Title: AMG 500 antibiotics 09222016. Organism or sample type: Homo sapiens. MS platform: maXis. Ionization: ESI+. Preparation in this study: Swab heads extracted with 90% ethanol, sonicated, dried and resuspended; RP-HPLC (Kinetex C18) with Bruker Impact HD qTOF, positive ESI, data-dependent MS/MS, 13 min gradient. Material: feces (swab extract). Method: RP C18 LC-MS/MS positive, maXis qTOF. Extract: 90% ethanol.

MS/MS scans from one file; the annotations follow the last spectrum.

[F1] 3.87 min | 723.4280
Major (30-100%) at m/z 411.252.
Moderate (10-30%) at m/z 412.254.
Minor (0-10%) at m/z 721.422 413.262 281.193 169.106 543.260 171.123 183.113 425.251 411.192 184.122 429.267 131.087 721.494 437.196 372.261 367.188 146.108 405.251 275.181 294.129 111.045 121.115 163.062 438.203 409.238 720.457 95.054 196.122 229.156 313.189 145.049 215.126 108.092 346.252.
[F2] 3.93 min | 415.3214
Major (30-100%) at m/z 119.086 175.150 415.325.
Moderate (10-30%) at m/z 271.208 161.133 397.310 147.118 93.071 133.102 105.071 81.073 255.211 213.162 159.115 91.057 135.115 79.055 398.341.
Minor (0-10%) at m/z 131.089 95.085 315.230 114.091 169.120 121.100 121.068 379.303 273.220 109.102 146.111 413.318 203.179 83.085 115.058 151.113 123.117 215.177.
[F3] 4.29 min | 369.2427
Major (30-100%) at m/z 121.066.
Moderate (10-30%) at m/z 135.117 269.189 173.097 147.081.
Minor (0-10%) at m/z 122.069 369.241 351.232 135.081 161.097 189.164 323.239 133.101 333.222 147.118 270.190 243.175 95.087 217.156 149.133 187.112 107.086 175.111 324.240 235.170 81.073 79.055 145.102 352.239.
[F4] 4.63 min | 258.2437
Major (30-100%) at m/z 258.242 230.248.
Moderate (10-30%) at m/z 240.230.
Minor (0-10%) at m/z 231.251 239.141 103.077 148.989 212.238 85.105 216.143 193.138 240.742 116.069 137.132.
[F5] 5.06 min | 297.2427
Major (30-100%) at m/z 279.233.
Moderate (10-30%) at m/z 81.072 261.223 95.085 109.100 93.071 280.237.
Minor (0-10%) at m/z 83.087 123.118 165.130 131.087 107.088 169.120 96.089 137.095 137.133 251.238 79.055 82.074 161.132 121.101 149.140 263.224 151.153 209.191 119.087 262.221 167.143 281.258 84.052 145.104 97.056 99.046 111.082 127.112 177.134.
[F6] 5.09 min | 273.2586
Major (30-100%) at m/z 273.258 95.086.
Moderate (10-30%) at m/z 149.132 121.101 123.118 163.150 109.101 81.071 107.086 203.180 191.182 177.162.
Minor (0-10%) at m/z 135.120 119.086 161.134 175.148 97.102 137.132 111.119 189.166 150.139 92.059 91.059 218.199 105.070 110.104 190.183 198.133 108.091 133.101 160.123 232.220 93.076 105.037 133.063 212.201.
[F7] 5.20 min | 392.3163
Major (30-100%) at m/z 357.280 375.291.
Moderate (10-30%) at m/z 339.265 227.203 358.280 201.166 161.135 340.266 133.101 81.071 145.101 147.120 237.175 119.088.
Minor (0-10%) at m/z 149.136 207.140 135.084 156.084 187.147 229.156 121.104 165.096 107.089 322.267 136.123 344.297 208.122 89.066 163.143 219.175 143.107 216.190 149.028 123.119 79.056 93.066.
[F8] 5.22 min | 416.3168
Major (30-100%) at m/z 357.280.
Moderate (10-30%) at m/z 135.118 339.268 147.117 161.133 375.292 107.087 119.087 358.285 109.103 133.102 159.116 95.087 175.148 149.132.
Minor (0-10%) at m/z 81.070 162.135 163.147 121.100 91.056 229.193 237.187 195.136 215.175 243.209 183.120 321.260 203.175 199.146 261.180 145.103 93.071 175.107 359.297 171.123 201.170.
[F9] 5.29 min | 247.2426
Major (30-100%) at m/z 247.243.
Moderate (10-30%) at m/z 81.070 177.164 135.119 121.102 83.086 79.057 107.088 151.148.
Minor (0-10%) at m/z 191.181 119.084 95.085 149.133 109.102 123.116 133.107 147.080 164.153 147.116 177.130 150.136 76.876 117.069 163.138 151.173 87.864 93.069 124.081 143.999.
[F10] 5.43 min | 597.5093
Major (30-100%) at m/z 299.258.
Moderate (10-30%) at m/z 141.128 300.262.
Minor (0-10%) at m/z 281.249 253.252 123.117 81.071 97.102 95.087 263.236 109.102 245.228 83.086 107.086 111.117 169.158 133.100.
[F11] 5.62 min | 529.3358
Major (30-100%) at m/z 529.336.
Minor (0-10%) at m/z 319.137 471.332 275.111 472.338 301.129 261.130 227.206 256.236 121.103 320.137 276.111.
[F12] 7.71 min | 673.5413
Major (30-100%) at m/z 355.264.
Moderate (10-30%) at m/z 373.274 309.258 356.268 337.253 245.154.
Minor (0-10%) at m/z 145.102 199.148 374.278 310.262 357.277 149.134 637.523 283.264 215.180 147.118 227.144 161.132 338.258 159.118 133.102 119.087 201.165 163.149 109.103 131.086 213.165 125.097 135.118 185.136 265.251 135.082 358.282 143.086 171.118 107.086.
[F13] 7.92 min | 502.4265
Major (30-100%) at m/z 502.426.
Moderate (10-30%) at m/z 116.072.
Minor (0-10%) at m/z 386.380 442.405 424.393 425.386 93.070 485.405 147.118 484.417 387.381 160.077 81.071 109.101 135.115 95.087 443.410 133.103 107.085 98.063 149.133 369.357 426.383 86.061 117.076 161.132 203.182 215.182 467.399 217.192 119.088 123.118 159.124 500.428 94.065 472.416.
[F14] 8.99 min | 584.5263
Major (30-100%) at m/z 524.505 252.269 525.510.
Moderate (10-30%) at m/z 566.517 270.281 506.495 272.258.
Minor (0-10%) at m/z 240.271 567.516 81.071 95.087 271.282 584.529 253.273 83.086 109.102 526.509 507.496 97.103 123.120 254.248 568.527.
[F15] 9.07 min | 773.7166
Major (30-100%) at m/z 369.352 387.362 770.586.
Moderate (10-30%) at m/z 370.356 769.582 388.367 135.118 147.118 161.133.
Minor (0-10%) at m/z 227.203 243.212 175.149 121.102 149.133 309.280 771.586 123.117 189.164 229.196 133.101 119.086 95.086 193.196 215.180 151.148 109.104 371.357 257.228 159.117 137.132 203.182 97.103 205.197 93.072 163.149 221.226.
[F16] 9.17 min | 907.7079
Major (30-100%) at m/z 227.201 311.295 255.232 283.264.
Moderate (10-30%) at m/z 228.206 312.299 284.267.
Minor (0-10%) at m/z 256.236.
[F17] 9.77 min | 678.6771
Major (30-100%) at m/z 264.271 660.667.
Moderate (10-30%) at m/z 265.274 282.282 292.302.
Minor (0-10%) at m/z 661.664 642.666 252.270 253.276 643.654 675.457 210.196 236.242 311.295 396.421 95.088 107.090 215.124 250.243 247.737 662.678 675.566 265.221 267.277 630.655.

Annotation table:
F1 (723.4280): Not annotated.
F2 (415.3214): Composition C27H43O3+; not identified further. Estimated probability 1.00.
Fragment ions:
79.055: C6H7+
83.085: C6H11+
93.071: C7H9+
95.085: C7H11+
105.071: C8H9+
109.102: C8H13+
119.086: C9H11+
123.117: C9H15+
133.102: C10H13+
147.118: C11H15+
151.113: C10H15O+
161.133: C12H17+
175.150: C13H19+
271.208: C19H27O+
379.303: C27H39O+ (2 H2O lost)
415.325: C27H43O3+ precursor
F3 (369.2427): Composition C24H33O3+; not identified further. Likely class: Steroids and steroid derivatives. Estimated probability 1.00.
Fragment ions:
121.066: C8H9O+
133.101: C10H13+
135.081: C9H11O+
135.117: C10H15+
147.081: C10H11O+
147.118: C11H15+
161.097: C11H13O+
173.097: C12H13O+
189.164: C14H21+
323.239: C23H31O+ (CH2O2 lost)
333.222: C24H29O+ (2 H2O lost)
369.241: C24H33O3+ precursor
F4 (258.2437): No annotation.
F5 (297.2427): Composition C18H33O3+; not identified further.
Fragment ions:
79.055: C6H7+
93.071: C7H9+
95.085: C7H11+
123.118: C9H15+
131.087: C10H11+
137.133: C10H17+
161.132: C12H17+
209.191: C14H25O+ (C4H8O2 lost)
251.238: C17H31O+ (CH2O2 lost)
261.223: C18H29O+ (2 H2O lost)
279.233: C18H31O2+ (H2O lost)
F6 (273.2586): Composition C20H33+; not identified further.
Fragment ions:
81.071: C6H9+
95.086: C7H11+
97.102: C7H13+
105.070: C8H9+
107.086: C8H11+
109.101: C8H13+
119.086: C9H11+
121.101: C9H13+
123.118: C9H15+
133.101: C10H13+
161.134: C12H17+
163.150: C12H19+
203.180: C15H23+ (C5H10 lost)
273.258: C20H33+ precursor
F7 (392.3163): Composition C24H42NO3+; not identified further. Likely class: Steroids and steroid derivatives.
Fragment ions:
81.071: C6H9+
133.101: C10H13+
143.107: C8H15O2+
145.101: C11H13+
201.166: C15H21+
219.175: C15H23O+
340.266: C23H34NO+ (CH8O2 lost)
344.297: C23H38NO+ (CH4O2 lost)
357.280: C24H37O2+ (H2O + NH3 lost)
375.291: C24H39O3+ (NH3 lost)
F8 (416.3168): Composition C26H42NO3+; not identified further. Likely class: Steroids and steroid derivatives.
Fragment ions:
81.070: C6H9+
91.056: C7H7+
93.071: C7H9+
95.087: C7H11+
107.087: C8H11+
119.087: C9H11+
133.102: C10H13+
135.118: C10H15+
147.117: C11H15+
149.132: C11H17+
161.133: C12H17+
175.148: C13H19+
237.187: C15H25O2+
321.260: C24H33+ (C2H9NO3 lost)
357.280: C24H37O2+ (C2H5NO lost)
359.297: C24H39O2+ (C2H3NO lost)
375.292: C24H39O3+ (C2H3N lost)
F9 (247.2426): Composition C18H31+; not identified further.
Fragment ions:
81.070: C6H9+
83.086: C6H11+
95.085: C7H11+
109.102: C8H13+
121.102: C9H13+
149.133: C11H17+ (C7H14 lost)
151.148: C11H19+ (C7H12 lost)
177.164: C13H21+ (C5H10 lost)
191.181: C14H23+ (C4H8 lost)
247.243: C18H31+ precursor
F10 (597.5093): Composition C36H69O6+; not identified further. Likely class: Fatty Acyls. Estimated probability 1.00.
Fragment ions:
95.087: C7H11+
97.102: C7H13+
123.117: C9H15+
141.128: C9H17O+
281.249: C18H33O2+
299.258: C18H35O3+
F11 (529.3358): Likely formula C26H50O9 ([M+Na]+, ion C26H50NaO9+).
Fragment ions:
275.111: C10H20NaO7+
319.137: C12H24NaO8+
529.336: C26H50NaO9+ precursor
Candidates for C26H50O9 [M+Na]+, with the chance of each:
CCCCCCCCCCCCCC(=O)OCCOCCOCCOCCOCCOCC(=O)O (in silico) (21%)
other (79%)
F12 (673.5413): Likely formula C42H72O6 ([M+H]+, ion C42H73O6+). Likely class: Steroids and steroid derivatives. Estimated probability 0.94.
Fragment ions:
109.103: C8H13+
119.087: C9H11+
133.102: C10H13+
145.102: C11H13+
147.118: C11H15+
149.134: C11H17+
159.118: C12H15+
163.149: C12H19+
199.148: C15H19+
201.165: C15H21+
215.180: C16H23+
227.144: C16H19O+
245.154: C16H21O2+
283.264: C18H35O2+
309.258: C23H33+
337.253: C24H33O+
355.264: C24H35O2+
373.274: C24H37O3+
637.523: C42H69O4+ (2 H2O lost)
Candidates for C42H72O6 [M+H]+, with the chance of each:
CCCCCCC(O)CCCCCCCCCCC(=O)OC1CCC2(C)C(CCC3C2CC(=O)C2(C)C(C(C)CCC(=O)O)CCC32)C1 (in silico) (9%)
CCCCCCCCC=CCCCCCCCC(=O)OC1CCC2(C)C(C1)CC(O)C1C2CC(O)C2(C)C(C(C)CCC(=O)O)CCC12 (7%)
other (84%)
F13 (502.4265): Composition C32H56NO3+; not identified further. Estimated probability 0.97.
Fragment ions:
81.071: C6H9+
86.061: C4H8NO+
93.070: C7H9+
94.065: C6H8N+
95.087: C7H11+
107.085: C8H11+
109.101: C8H13+
116.072: C5H10NO2+
123.118: C9H15+
147.118: C11H15+
149.133: C11H17+
160.077: C10H10NO+
386.380: C27H48N+
442.405: C30H52NO+ (C2H4O2 lost)
472.416: C31H54NO2+ (CH2O lost)
484.417: C32H54NO2+ (H2O lost)
502.426: C32H56NO3+ precursor
Candidates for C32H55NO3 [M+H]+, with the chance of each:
CC(C)CCCC(C)C1CCC2C3CC(NC(=O)C(C)(CO)CO)C45CC4CCC5(C)C3CCC12C (7%)
CC(C)CCCC(C)C1CCC2C3CC=C4CC(NC(=O)C(C)(CO)CO)CCC4(C)C3CCC12C (3%)
other (90%)
F14 (584.5263): Likely formula C35H69NO5 ([M+H]+, ion C35H70NO5+). Estimated probability 0.99.
Fragment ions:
81.071: C6H9+
83.086: C6H11+
109.102: C8H13+
240.271: C16H34N+
252.269: C17H34N+
270.281: C17H36NO+
506.495: C33H64NO2+ (C2H6O3 lost)
524.505: C33H66NO3+ (C2H4O2 lost)
566.517: C35H68NO4+ (H2O lost)
584.529: C35H70NO5+ precursor
F15 (773.7166): Composition C54H93O2+; not identified further. Estimated probability 0.96.
Fragment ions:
95.086: C7H11+
119.086: C9H11+
121.102: C9H13+
123.117: C9H15+
133.101: C10H13+
135.118: C10H15+
147.118: C11H15+
149.133: C11H17+
151.148: C11H19+
159.117: C12H15+
161.133: C12H17+
175.149: C13H19+
189.164: C14H21+
193.196: C14H25+
215.180: C16H23+
229.196: C17H25+
243.212: C18H27+
257.228: C19H29+
309.280: C20H37O2+
369.352: C27H45+
387.362: C27H47O+
F16 (907.7079): Unassigned.
F17 (678.6771): Level 3: Cer 18:1;O2/26:0 | C44H87NO3 | [M+H]+.
Fragment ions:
252.270: C17H34N+
264.271: C18H34N+
292.302: C20H38N+
660.667: C44H86NO2+ (H2O lost)
